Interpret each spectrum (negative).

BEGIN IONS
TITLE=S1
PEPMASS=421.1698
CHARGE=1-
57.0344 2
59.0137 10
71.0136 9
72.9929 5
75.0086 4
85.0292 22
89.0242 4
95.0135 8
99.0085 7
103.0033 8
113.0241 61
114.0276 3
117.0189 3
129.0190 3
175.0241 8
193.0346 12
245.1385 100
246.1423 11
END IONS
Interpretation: C18H29O11-; most likely C18H30O11 as [M-H]-. No structure assigned. tR 235 s. Collision energy 35.
Annotated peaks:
  59.0137 C2H3O2-
  71.0136 C3H3O2-
  72.9929 C2HO3-
  85.0292 C4H5O2-
  89.0242 C3H5O3-
  95.0135 C5H3O2-
  99.0085 C4H3O3-
  103.0033 C3H3O4-
  113.0241 C5H5O3-
  175.0241 C6H7O6-
  193.0346 C6H9O7-
  245.1385 C12H21O5-

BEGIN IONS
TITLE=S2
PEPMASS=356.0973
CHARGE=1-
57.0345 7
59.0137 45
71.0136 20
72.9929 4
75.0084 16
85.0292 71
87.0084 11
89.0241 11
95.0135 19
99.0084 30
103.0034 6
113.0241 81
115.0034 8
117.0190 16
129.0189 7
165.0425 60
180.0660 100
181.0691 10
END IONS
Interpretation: C15H18NO9-; most likely C15H19NO9 as [M-H]-. No structure assigned. tR 237 s. Collision energy 35.
Annotated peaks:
  57.0345 C3H5O-
  59.0137 C2H3O2-
  71.0136 C3H3O2-
  72.9929 C2HO3-
  75.0084 C2H3O3-
  85.0292 C4H5O2-
  87.0084 C3H3O3-
  89.0241 C3H5O3-
  95.0135 C5H3O2-
  99.0084 C4H3O3-
  103.0034 C3H3O4-
  113.0241 C5H5O3-
  115.0034 C4H3O4-
  117.0190 C4H5O4-
  129.0189 C5H5O4-
  165.0425 C8H7NO3-•
  180.0660 C9H10NO3-
Chance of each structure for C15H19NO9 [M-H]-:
  2-methoxyacetaminophen glucuronide, COc1cc(OC2OC(C(=O)O)C(O)C(O)C2O)ccc1NC(C)=O: 0.07
  COc1cc(NC(C)=O)ccc1OC1OC(C(=O)O)C(O)C(O)C1O: 0.04
  other: 0.89

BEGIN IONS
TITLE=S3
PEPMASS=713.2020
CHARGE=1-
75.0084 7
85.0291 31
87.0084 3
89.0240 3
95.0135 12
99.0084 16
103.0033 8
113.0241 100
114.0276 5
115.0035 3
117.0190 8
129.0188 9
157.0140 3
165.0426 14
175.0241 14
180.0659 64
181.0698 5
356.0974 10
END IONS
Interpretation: The ion is C30H37N2O18-. Likely class: Organooxygen compounds. tR 239 s. Collision energy 35.
Annotated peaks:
  75.0084 C2H3O3-
  85.0291 C4H5O2-
  95.0135 C5H3O2-
  99.0084 C4H3O3-
  103.0033 C3H3O4-
  113.0241 C5H5O3-
  117.0190 C4H5O4-
  129.0188 C5H5O4-
  165.0426 C8H7NO3-•
  175.0241 C6H7O6-
  180.0659 C9H10NO3-
  356.0974 C15H18NO9-
Chance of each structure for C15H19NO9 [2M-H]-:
  COc1cc(NC(C)=O)ccc1OC1OC(C(=O)O)C(O)C(O)C1O: 0.08
  2-methoxyacetaminophen glucuronide, COc1cc(OC2OC(C(=O)O)C(O)C(O)C2O)ccc1NC(C)=O: 0.07
  other: 0.85

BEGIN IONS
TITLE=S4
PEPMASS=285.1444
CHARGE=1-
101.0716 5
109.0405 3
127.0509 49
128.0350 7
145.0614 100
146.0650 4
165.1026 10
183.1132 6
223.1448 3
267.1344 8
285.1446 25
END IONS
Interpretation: C13H21N2O5-; most likely C13H22N2O5 as [M-H]-. No structure assigned. tR 240 s. Collision energy 35.
Annotated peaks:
  101.0716 C4H9N2O-
  127.0509 C5H7N2O2-
  128.0350 C5H6NO3-
  145.0614 C5H9N2O3-
  165.1026 C9H13N2O-
  183.1132 C9H15N2O2-
  267.1344 C13H19N2O4- loss of H2O
  285.1446 C13H21N2O5- (precursor)

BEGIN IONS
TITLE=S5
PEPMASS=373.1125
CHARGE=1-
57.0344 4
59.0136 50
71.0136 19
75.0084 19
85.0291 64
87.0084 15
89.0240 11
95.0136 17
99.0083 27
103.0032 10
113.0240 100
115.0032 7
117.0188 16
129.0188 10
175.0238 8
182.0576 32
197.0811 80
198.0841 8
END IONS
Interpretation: C16H21O10-; most likely C16H22O10 as [M-H]-. No structure assigned. tR 242 s. Collision energy 35.
Annotated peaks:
  57.0344 C3H5O-
  59.0136 C2H3O2-
  71.0136 C3H3O2-
  75.0084 C2H3O3-
  85.0291 C4H5O2-
  87.0084 C3H3O3-
  89.0240 C3H5O3-
  95.0136 C5H3O2-
  99.0083 C4H3O3-
  103.0032 C3H3O4-
  113.0240 C5H5O3-
  115.0032 C4H3O4-
  117.0188 C4H5O4-
  129.0188 C5H5O4-
  175.0238 C6H7O6-
  182.0576 C9H10O4-•
  197.0811 C10H13O4-

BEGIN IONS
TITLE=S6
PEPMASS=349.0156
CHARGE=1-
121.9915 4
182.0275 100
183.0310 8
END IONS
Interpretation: C11H13N2O7S2-; most likely C11H14N2O7S2 as [M-H]-. No structure assigned. tR 242 s. Collision energy 35.
Annotated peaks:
  182.0275 C8H8NO2S-
Chance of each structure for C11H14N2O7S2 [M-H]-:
  CC(=O)Nc1ccc(OS(=O)(=O)O)c(SCC(N)C(=O)O)c1 (in silico): 0.16
  NC(CSC(Cc1ccc(OS(=O)(=O)O)cc1)=NO)C(=O)O (in silico): 0.03
  other: 0.81

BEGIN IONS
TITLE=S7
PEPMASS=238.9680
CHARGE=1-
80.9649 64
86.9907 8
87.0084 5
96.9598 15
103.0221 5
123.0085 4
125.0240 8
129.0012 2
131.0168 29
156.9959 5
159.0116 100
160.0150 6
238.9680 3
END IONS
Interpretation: C6H7O6S2-; most likely C6H8O6S2 as [M-H]-. No structure assigned. tR 242 s. Collision energy 35.
Annotated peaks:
  80.9649 HO3S-
  86.9907 C3H3OS-
  87.0084 C3H3O3-
  96.9598 HO4S-
  103.0221 C4H7OS-
  125.0240 C6H5O3-
  131.0168 C5H7O2S-
  156.9959 C6H5O3S- loss of H2O3S
  159.0116 C6H7O3S- loss of SO3
  238.9680 C6H7O6S2- (precursor)

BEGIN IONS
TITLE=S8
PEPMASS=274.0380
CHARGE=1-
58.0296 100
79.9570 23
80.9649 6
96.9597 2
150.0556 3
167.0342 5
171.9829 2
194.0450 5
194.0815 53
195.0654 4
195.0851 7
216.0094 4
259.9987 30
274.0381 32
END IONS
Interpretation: C10H12NO6S-; most likely C10H13NO6S as [M-H]-. No structure assigned. Likely class: Organic sulfuric acids and derivatives. tR 243 s. Collision energy 35.
Annotated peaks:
  58.0296 C2H4NO-
  80.9649 HO3S-
  167.0342 C8H7O4-
  194.0450 C9H8NO4- loss of CH4O2S
  194.0815 C10H12NO3- loss of SO3
  274.0381 C10H12NO6S- (precursor)
Chance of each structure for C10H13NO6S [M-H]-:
  COc1cc(CNC(C)=O)ccc1OS(=O)(=O)O (in silico): 0.15
  other: 0.85

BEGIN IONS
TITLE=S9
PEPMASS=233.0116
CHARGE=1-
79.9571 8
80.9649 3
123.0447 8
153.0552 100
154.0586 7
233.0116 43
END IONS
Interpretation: C8H9O6S-; most likely C8H10O6S as [M-H]-. No structure assigned. Likely class: Organic sulfuric acids and derivatives. tR 245 s. Collision energy 35.
Annotated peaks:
  123.0447 C7H7O2-
  153.0552 C8H9O3- loss of SO3
  233.0116 C8H9O6S- (precursor)
Chance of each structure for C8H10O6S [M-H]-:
  Hydroxy Tyrosol 4-Sulfate, O=S(=O)(O)Oc1ccc(CCO)cc1O: 0.09
  Hydroxytyrosol 3'-sulfate, O=S(=O)(O)Oc1cc(CCO)ccc1O: 0.06
  other: 0.85

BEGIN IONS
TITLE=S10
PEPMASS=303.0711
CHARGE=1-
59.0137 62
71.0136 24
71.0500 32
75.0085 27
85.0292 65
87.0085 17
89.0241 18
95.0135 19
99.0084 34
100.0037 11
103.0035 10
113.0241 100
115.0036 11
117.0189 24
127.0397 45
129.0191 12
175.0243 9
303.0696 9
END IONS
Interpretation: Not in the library, but it fragments like Phenyl glucuronide (O=C(O)C1OC(Oc2ccccc2)C(O)C(O)C1O) offset by +34.0055 = +H2O2. (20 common, 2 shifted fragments) Ion C12H15O9-, neutral C12H16O9. Most simply two hydroxyls across a double bond, position undetermined. tR 246 s. Collision energy 35.
Annotated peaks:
  59.0137 C2H3O2-
  71.0136 C3H3O2-
  75.0085 C2H3O3-
  85.0292 C4H5O2-
  87.0085 C3H3O3-
  89.0241 C3H5O3-
  95.0135 C5H3O2-
  99.0084 C4H3O3-
  103.0035 C3H3O4-
  113.0241 C5H5O3-
  115.0036 C4H3O4-
  117.0189 C4H5O4-
  127.0397 C6H7O3-
  129.0191 C5H5O4-
  175.0243 C6H7O6-
  303.0696 C12H15O9- (precursor)

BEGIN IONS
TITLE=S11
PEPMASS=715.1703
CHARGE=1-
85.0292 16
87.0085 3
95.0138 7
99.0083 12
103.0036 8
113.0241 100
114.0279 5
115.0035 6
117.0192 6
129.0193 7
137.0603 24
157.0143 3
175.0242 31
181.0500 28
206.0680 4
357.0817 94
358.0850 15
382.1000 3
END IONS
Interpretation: The ion is C30H35O20-. Likely class: Organooxygen compounds. tR 249 s. Collision energy 35.
Annotated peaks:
  85.0292 C4H5O2-
  95.0138 C5H3O2-
  99.0083 C4H3O3-
  103.0036 C3H3O4-
  113.0241 C5H5O3-
  115.0035 C4H3O4-
  117.0192 C4H5O4-
  129.0193 C5H5O4-
  137.0603 C8H9O2-
  175.0242 C6H7O6-
  181.0500 C9H9O4-
  357.0817 C15H17O10-

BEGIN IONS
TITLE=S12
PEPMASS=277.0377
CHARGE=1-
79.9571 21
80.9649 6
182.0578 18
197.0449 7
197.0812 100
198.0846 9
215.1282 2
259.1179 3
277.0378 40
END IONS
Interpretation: C10H13O7S-; most likely C10H14O7S as [M-H]-. No structure assigned. Likely class: Organic sulfuric acids and derivatives. tR 249 s. Collision energy 35.
Annotated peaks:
  80.9649 HO3S-
  182.0578 C9H10O4-•
  197.0449 C9H9O5- loss of CH4O2S
  197.0812 C10H13O4- loss of SO3
  277.0378 C10H13O7S- (precursor)

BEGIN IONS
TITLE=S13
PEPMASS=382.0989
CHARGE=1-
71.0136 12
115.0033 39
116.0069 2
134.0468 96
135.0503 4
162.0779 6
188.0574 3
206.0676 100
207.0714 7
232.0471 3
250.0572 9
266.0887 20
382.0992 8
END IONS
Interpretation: Level 2: S-N6-succinyladenosine | C14H17N5O8 | [M-H]- | N(c1ncnc2c1ncn2C1OC(CO)C(O)C1O)C(CC(=O)O)C(=O)O. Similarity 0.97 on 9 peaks. tR 249 s. Collision energy 35.
Annotated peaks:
  71.0136 C3H3O2-
  115.0033 C4H3O4-
  134.0468 C5H4N5- deprotonated adenine
  162.0779 C7H8N5-
  188.0574 C8H6N5O-
  206.0676 C8H8N5O2-
  232.0471 C9H6N5O3-
  250.0572 C9H8N5O4-
  266.0887 C10H12N5O4-
  382.0992 C14H16N5O8- (precursor)

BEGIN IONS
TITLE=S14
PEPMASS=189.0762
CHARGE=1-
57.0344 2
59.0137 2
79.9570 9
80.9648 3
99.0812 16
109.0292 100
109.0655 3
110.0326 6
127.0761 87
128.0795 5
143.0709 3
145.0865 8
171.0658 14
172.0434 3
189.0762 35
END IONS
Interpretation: The ion is C8H13O5-. tR 250 s. Collision energy 35.
Annotated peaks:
  99.0812 C6H11O- loss of C2H2O4
  109.0292 C6H5O2- loss of C2H8O3
  127.0761 C7H11O2- loss of CH2O3
  145.0865 C7H13O3- loss of CO2
  171.0658 C8H11O4- loss of H2O
  189.0762 C8H13O5- (precursor)

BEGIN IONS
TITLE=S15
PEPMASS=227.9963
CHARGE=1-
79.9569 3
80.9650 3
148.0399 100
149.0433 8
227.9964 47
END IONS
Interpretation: C8H6NO5S-; most likely C8H7NO5S as [M-H]-. No structure assigned. tR 251 s. Collision energy 35.
Annotated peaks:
  148.0399 C8H6NO2- loss of SO3
  227.9964 C8H6NO5S- (precursor)
Chance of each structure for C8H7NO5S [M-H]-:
  (2-oxo-1,3-dihydroindol-5-yl) hydrogen sulfate, O=C1Cc2cc(OS(=O)(=O)O)ccc2N1: 0.24
  (5-hydroxy-1H-indol-6-yl) hydrogen sulfate, O=S(=O)(O)Oc1cc2[nH]ccc2cc1O: 0.06
  5,6-dihydroxyindole-1-sulfonic acid, O=S(=O)(O)n1ccc2cc(O)c(O)cc21: 0.05
  other: 0.65

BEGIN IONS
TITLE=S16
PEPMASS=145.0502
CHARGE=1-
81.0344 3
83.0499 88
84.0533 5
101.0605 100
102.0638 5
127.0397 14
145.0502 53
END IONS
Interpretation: The ion is C6H9O4-. Likely class: Fatty Acyls. tR 252 s. Collision energy 35.
Annotated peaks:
  83.0499 C5H7O- loss of CH2O3
  101.0605 C5H9O2- loss of CO2
  127.0397 C6H7O3- loss of H2O
  145.0502 C6H9O4- (precursor)

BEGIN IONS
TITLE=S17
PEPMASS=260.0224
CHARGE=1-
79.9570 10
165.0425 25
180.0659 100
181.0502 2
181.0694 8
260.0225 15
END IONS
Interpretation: The ion is C9H10NO6S-. tR 253 s. Collision energy 35.
Annotated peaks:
  165.0425 C8H7NO3-•
  180.0659 C9H10NO3- loss of SO3
  260.0225 C9H10NO6S- (precursor)

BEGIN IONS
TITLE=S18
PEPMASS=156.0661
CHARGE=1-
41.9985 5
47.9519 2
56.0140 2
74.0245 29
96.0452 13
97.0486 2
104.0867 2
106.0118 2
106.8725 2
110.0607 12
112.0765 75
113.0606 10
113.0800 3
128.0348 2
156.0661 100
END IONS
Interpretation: The ion is C7H10NO3-. Likely class: Carboxylic acids and derivatives. tR 254 s. Collision energy 35.
Annotated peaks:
  41.9985 CNO-
  74.0245 C2H4NO2- loss of C5H6O
  96.0452 C5H6NO- loss of C2H4O2
  110.0607 C6H8NO- loss of CH2O2
  112.0765 C6H10NO- loss of CO2
  113.0606 C6H9O2- loss of HNCO
  156.0661 C7H10NO3- (precursor)

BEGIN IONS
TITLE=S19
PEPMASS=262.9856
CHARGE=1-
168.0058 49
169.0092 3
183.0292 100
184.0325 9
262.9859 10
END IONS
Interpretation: C8H7O8S-; most likely C8H8O8S as [M-H]-. No structure assigned. Likely class: Benzene and substituted derivatives. tR 254 s. Collision energy 35.
Annotated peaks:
  168.0058 C7H4O5-•
  183.0292 C8H7O5- loss of SO3
  262.9859 C8H7O8S- (precursor)
Chance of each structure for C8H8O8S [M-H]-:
  3-hydroxy-5-methoxy-4-(sulfooxy)benzoic acid, COc1cc(C(=O)O)cc(O)c1OS(=O)(=O)O: 0.30
  Methylgallic O-sulfate, COc1c(O)cc(C(=O)O)cc1OS(=O)(=O)O: 0.19
  4-hydroxy-3-methoxy-5-sulfooxybenzoic acid, COc1cc(C(=O)O)cc(OS(=O)(=O)O)c1O: 0.11
  other: 0.40

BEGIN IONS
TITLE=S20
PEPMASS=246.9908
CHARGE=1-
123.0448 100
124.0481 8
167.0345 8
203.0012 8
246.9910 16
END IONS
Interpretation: C8H7O7S-; most likely C8H8O7S as [M-H]-. No structure assigned. Likely class: Organic sulfuric acids and derivatives. tR 255 s. Collision energy 35.
Annotated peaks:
  123.0448 C7H7O2-
  167.0345 C8H7O4- loss of SO3
  203.0012 C7H7O5S- loss of CO2
  246.9910 C8H7O7S- (precursor)
Chance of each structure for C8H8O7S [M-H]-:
  2-[4-hydroxy-3-(sulfooxy)phenyl]acetic acid, O=C(O)Cc1ccc(O)c(OS(=O)(=O)O)c1: 0.13
  Sulfonyloxydihydroxyphenylacetic acid, O=C(O)Cc1ccc(OS(=O)(=O)O)c(O)c1: 0.09
  other: 0.78

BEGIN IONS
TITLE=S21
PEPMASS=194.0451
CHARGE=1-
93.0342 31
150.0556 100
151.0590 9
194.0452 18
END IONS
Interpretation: The ion is C9H8NO4-. Likely class: Carboxylic acids and derivatives. tR 255 s. Collision energy 35.
Annotated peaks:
  93.0342 C6H5O-
  150.0556 C8H8NO2- loss of CO2
  194.0452 C9H8NO4- (precursor)

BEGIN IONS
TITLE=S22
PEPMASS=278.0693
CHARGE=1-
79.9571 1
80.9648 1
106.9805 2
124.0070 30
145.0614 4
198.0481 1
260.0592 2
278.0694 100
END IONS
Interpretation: C10H16NO6S-; most likely C10H17NO6S as [M-H]-. No structure assigned. tR 255 s. Collision energy 35.
Annotated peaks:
  106.9805 C2H3O3S-
  124.0070 C2H6NO3S-
  260.0592 C10H14NO5S- loss of H2O
  278.0694 C10H16NO6S- (precursor)

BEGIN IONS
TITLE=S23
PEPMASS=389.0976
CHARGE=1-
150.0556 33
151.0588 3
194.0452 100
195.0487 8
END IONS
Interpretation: The ion is C18H17N2O8-. tR 256 s. Collision energy 35.
Annotated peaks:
  150.0556 C8H8NO2-
  194.0452 C9H8NO4-

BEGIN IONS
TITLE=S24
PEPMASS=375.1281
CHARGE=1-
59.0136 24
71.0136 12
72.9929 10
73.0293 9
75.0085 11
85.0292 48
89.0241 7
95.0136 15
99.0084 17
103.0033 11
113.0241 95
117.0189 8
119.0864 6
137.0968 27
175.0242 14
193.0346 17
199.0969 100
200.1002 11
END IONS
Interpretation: C16H23O10-; most likely C16H24O10 as [M-H]-. No structure assigned. tR 258 s. Collision energy 35.
Annotated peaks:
  59.0136 C2H3O2-
  71.0136 C3H3O2-
  72.9929 C2HO3-
  73.0293 C3H5O2-
  75.0085 C2H3O3-
  85.0292 C4H5O2-
  89.0241 C3H5O3-
  95.0136 C5H3O2-
  99.0084 C4H3O3-
  103.0033 C3H3O4-
  113.0241 C5H5O3-
  117.0189 C4H5O4-
  119.0864 C9H11-
  137.0968 C9H13O-
  175.0242 C6H7O6-
  193.0346 C6H9O7-
  199.0969 C10H15O4-

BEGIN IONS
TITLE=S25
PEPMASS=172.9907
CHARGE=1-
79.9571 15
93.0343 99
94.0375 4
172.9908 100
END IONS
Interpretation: Best structure, with high confidence: Phenylsulfate, O=S(=O)(O)Oc1ccccc1 (C6H6O4S, [M-H]-). Likely class: Organic sulfuric acids and derivatives. tR 261 s. Collision energy 35.
Annotated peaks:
  93.0343 C6H5O- loss of SO3
  172.9908 C6H5O4S- (precursor)
Chance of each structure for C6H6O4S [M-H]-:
  Phenylsulfate, O=S(=O)(O)Oc1ccccc1: 0.94
  other: 0.06

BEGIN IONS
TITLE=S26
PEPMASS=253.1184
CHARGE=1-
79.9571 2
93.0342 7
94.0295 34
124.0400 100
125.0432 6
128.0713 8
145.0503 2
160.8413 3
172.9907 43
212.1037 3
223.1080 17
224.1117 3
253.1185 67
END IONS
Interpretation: C12H17N2O4-; most likely C12H18N2O4 as [M-H]-. No structure assigned. tR 262 s. Collision energy 35.
Annotated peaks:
  93.0342 C6H5O-
  94.0295 C5H4NO-
  124.0400 C6H6NO2-
  128.0713 C6H10NO2-
  223.1080 C11H15N2O3- loss of CH2O
  253.1185 C12H17N2O4- (precursor)
Chance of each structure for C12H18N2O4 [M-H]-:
  pyrraline, NC(CCCCn1c(C=O)ccc1CO)C(=O)O: 0.23
  Pyridosine, Cc1cc(=O)c(O)cn1CCCCC(N)C(=O)O: 0.06
  NC(CCCC[n+]1cc([O-])cc(CO)c1)C(=O)O: 0.03
  CCCCC(Nn1c(C=O)ccc1CO)C(=O)O: 0.03
  other: 0.65

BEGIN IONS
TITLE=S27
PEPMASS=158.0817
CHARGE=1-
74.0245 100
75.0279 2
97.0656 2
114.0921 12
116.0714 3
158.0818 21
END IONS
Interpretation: C7H12NO3-; most likely C7H13NO3 as [M-H]-. No structure assigned. Likely class: Carboxylic acids and derivatives. tR 263 s. Collision energy 35.
Annotated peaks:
  74.0245 C2H4NO2- loss of C5H8O
  114.0921 C6H12NO- loss of CO2
  158.0818 C7H12NO3- (precursor)
Chance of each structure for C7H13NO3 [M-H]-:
  Isovalerylglycine, CC(C)CC(=O)NCC(=O)O: 0.08
  Gly-C5:0, CCCCC(=O)NCC(=O)O: 0.07
  2-methylbutyrylglycine, CCC(C)C(=O)NCC(=O)O: 0.05
  other: 0.80

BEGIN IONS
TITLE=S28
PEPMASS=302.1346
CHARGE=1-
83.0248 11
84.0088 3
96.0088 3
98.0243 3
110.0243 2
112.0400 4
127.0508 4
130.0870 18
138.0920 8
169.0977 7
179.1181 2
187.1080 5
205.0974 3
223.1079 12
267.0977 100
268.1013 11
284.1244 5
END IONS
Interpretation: C12H20N3O6-; most likely C12H21N3O6 as [M-H]-. No structure assigned. Likely class: Polypeptides. tR 264 s. Collision energy 35.
Annotated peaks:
  83.0248 C3H3N2O-
  130.0870 C6H12NO2-
  138.0920 C8H12NO-
  169.0977 C8H13N2O2-
  187.1080 C8H15N2O3-
  223.1079 C11H15N2O3- loss of CH5NO3
  267.0977 C12H15N2O5- loss of H2O + NH3
  284.1244 C12H18N3O5- loss of H2O
Chance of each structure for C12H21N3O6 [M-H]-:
  Asp-Gly-Leu, CC(C)CC(NC(=O)CNC(=O)C(N)CC(=O)O)C(=O)O: 0.18
  Asp-Gly-Ile, CCC(C)C(NC(=O)CNC(=O)C(N)CC(=O)O)C(=O)O: 0.08
  other: 0.74

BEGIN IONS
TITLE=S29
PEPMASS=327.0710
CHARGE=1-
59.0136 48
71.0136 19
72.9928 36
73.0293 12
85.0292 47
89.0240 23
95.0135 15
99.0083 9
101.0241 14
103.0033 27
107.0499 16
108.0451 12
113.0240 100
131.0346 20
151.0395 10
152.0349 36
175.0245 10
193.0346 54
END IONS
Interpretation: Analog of Phenyl glucuronide (O=C(O)C1OC(Oc2ccccc2)C(O)C(O)C1O); mass difference +58.0055, +C2H2O2. 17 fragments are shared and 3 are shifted. Likely C14H16O9, observed as [M-H]-. The link is tentative. tR 264 s. Collision energy 35.
Annotated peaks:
  59.0136 C2H3O2-
  71.0136 C3H3O2-
  72.9928 C2HO3-
  73.0293 C3H5O2-
  85.0292 C4H5O2-
  89.0240 C3H5O3-
  95.0135 C5H3O2-
  99.0083 C4H3O3-
  103.0033 C3H3O4-
  113.0240 C5H5O3-
  131.0346 C5H7O4-
  151.0395 C8H7O3-
  175.0245 C6H7O6-

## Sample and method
Mass spectrometer: Thermo Orbitrap Exploris 480
Preparation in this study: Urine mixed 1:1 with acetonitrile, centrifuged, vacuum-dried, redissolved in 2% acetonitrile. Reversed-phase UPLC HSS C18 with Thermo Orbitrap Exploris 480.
Run type: pooled QC
Run details: sample source: Solvent Mixture; chromatography: Reversed phase; ACQUITY UPLC HSS C18 (100 x 2.1mm,1.8um)
Data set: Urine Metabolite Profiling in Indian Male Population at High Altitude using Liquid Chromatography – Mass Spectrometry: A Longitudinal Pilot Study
